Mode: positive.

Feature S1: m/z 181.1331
70.065 17 C4H8N+
84.081 23 C5H10N+ (loss of C5H7NO)
153.138 100 C9H17N2+ (loss of CO)
181.133 47 precursor
ID: The ion is C10H17N2O+. Elutes at 3.7 min.

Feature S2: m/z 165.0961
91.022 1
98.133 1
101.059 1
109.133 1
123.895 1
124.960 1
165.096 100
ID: Not annotated. Elutes at 3.7 min.

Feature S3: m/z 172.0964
55.055 8 C4H7+
57.034 11 C3H5O+
68.050 7 C4H6N+
69.034 15 C4H5O+
72.081 6 C4H10N+
85.065 21 C5H9O+ (loss of C3H5NO2)
95.049 6 C6H7O+ (loss of C2H7NO2)
96.044 100 C5H6NO+ (loss of C3H8O2)
98.060 8 C5H8NO+ (loss of C3H6O2)
110.060 15 C6H8NO+ (loss of C2H6O2)
113.059 71 C6H9O2+ (loss of C2H5NO)
130.966 5
131.070 4 C6H11O3+ (loss of C2H3N)
154.086 40 C8H12NO2+ (loss of H2O)
172.096 81 precursor
ID: The ion is C8H14NO3+. Elutes at 3.7 min.

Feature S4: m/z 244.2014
100.076 39 C5H10NO+
114.091 100 C6H12NO+
244.201 79 precursor
ID: The ion is C12H26N3O2+. Class: Carboxylic acids and derivatives. Elutes at 3.7 min.

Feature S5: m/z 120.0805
53.039 8 C4H5+ (loss of C4H5N)
91.054 13 C7H7+ (loss of CH3N)
93.070 18 C7H9+ (loss of HCN)
95.049 6
103.054 100 C8H7+ (loss of NH3)
120.081 86 precursor
ID: The ion is C8H10N+. Elutes at 3.7 min.

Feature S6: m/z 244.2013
100.076 51 C5H10NO+
114.091 100 C6H12NO+
128.107 6 C7H14NO+
227.175 6 C12H23N2O2+ (loss of NH3)
244.201 88 precursor
ID: The ion is C12H26N3O2+. Class: Carboxylic acids and derivatives. Elutes at 3.7 min.

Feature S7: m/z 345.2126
55.055 4 C4H7+
70.065 12 C4H8N+
72.081 31 C4H10N+
85.968 5
85.973 5
85.976 6
85.981 7
86.097 100 C5H12N+
133.061 39 C4H9N2O3+
154.161 6
179.852 6
184.894 5
185.164 69 C10H21N2O+
213.159 57 C11H21N2O2+
224.097 15
225.170 6 C11H21N4O+
232.129 9 C9H18N3O4+
304.042 12
311.336 6
328.198 8
ID: Likely formula C15H28N4O5 ([M+H]+, ion C15H29N4O5+). Elutes at 3.7 min.
Chance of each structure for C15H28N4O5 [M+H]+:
- Val-Leu-Asn, CC(C)CC(NC(=O)C(N)C(C)C)C(=O)NC(CC(N)=O)C(=O)O 21%
- Val-Ile-Asn, CCC(C)C(NC(=O)C(N)C(C)C)C(=O)NC(CC(N)=O)C(=O)O 8%
- other 71%

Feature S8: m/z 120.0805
53.039 8 C4H5+ (loss of C4H5N)
91.054 11 C7H7+ (loss of CH3N)
93.070 17 C7H9+ (loss of HCN)
95.049 4
103.054 100 C8H7+ (loss of NH3)
120.080 77 precursor
ID: The ion is C8H10N+. Elutes at 3.7 min.

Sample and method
Method: positive ionization, MS/MS, C18 HPLC-HRMS
Run type: pooled QC
Study: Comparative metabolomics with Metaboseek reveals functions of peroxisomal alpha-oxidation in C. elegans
Keywords: metabolomics, C. elegans, alpha-oxidation, beta-oxidation, peroxisome, comparative
